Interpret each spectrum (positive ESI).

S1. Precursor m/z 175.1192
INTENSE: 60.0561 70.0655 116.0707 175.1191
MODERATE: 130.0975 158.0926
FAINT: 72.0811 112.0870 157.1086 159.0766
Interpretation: Assigned ions: 130.0975 C5H12N3O+, 116.0707 C5H10NO2+, 70.0655 C4H8N+. [M+H]+, C6H14N4O2, N=C(N)NCCCC(N)C(=O)O, Arginine [level 2]. Retention time: 0.3 min.

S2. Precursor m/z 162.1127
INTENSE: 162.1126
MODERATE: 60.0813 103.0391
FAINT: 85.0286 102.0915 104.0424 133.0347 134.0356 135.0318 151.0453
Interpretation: Peaks explained: 103.0391 C4H7O3+, 102.0915 C5H12NO+, 85.0286 C4H5O2+, 60.0813 C3H10N+. Ion formula C7H16NO3+; adduct and structure open. Likely class: Organonitrogen compounds. Estimated probability 1.00. Retention time: 0.3 min.

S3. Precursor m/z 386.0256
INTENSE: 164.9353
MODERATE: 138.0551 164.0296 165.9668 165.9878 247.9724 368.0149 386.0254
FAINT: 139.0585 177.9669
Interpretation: Unknown. Retention time: 0.3 min.

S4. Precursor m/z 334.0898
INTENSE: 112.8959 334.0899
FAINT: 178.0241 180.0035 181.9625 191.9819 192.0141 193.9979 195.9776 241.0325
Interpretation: No confident match or formula. Retention time: 0.3 min.

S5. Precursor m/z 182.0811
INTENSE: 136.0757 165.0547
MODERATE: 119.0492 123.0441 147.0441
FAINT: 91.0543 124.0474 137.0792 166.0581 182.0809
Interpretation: Neutral losses: H3N (ammonia) to 165.0547, CH2O2 (formic acid (or H2O + CO)) to 136.0757. Characteristic ions: 136.0757 tyrosine immonium, 91.0543 benzyl/tropylium. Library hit: Tyrosine; C9H11NO3; [M+H]+; NC(Cc1ccc(O)cc1)C(=O)O. No standard was run, so an isomer is possible. Retention time: 0.3 min.

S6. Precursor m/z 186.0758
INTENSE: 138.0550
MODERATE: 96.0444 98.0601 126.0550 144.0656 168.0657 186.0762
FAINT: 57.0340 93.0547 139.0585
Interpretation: Peaks explained: 144.0656 C6H10NO3+, 138.0550 C7H8NO2+, 126.0550 C6H8NO2+, 96.0444 C5H6NO+. Ion formula C8H12NO4+; adduct and structure open. Estimated probability 1.00. Retention time: 0.3 min.

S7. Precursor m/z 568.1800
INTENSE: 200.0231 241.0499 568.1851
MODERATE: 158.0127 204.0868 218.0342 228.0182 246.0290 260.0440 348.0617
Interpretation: Not annotated. Retention time: 0.3 min.

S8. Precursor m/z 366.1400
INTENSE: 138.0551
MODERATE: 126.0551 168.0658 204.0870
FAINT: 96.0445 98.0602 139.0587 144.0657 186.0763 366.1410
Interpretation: Fragments: 168.0658 C8H10NO3+, 138.0551 C7H8NO2+. Gal.beta.1-4GlcNAc, CC(=O)NC1C(O)OC(CO)C(OC2OC(CO)C(O)C(O)C2O)C1O or a close isomer (C14H25NO11, [M+H-H2O]+). Estimated probability 0.95. Retention time: 0.3 min.
Ranked candidates for C14H25NO11 [M+H-H2O]+: Gal.beta.1-4GlcNAc, CC(=O)NC1C(O)OC(CO)C(OC2OC(CO)C(O)C(O)C2O)C1O: 0.37 | Glycan Lacto-N-biose, CC(=O)NC1C(O)OC(CO)C(O)C1OC1OC(CO)C(O)C(O)C1O: 0.06 | none of these: 0.57

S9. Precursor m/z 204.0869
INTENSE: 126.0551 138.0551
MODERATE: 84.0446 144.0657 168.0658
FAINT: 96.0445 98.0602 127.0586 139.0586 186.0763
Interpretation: Fragments: 138.0551 C7H8NO2+, 126.0551 C6H8NO2+. Ion formula C8H14NO5+; adduct and structure open. Estimated probability 1.00. Retention time: 0.3 min.

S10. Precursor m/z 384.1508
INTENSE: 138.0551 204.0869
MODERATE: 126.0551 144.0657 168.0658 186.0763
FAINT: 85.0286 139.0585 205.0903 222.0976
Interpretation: Peaks explained: 204.0869 C8H14NO5+, 168.0658 C8H10NO3+, 138.0551 C7H8NO2+, 126.0551 C6H8NO2+. Gal.beta.1-4GlcNAc, CC(=O)NC1C(O)OC(CO)C(OC2OC(CO)C(O)C(O)C2O)C1O or a close isomer (C14H25NO11, [M+H]+). Estimated probability 1.00. Retention time: 0.3 min.
Ranked candidates for C14H25NO11 [M+H]+: Gal.beta.1-4GlcNAc, CC(=O)NC1C(O)OC(CO)C(OC2OC(CO)C(O)C(O)C2O)C1O: 0.28 | Glycan Lacto-N-biose, CC(=O)NC1C(O)OC(CO)C(O)C1OC1OC(CO)C(O)C(O)C1O: 0.14 | beta-Galp-(1->6)-GlcNAcp, CC(=O)NC1C(O)OC(COC2OC(CO)C(O)C(O)C2O)C(O)C1O: 0.07 | beta-GalpNAc-(1->2)-Galp, CC(=O)NC1C(OC2C(O)OC(CO)C(O)C2O)OC(CO)C(O)C1O: 0.03 | none of these: 0.48

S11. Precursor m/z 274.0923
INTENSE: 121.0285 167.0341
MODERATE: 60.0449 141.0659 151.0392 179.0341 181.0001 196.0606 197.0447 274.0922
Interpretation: Assigned ions: 197.0447 C9H9O5+, 167.0341 C8H7O4+, 151.0392 C8H7O3+, 121.0285 C7H5O2+. Ion formula C11H16NO7+; adduct and structure open. Likely class: Organooxygen compounds. Estimated probability 1.00. Retention time: 0.3 min.

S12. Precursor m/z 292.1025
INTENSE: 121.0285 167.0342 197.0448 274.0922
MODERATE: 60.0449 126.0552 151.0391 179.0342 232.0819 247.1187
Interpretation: Ion formula C11H18NO8+; adduct and structure open. Likely class: Organooxygen compounds. Estimated probability 1.00. Retention time: 0.4 min.

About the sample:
Species: Homo sapiens
Mass spectrometer: Q Exactive
Sample metadata: extract: ethanol-water (9:1); material: feces; time: day 1; method: C18 reverse phase, positive ESI, Q Exactive
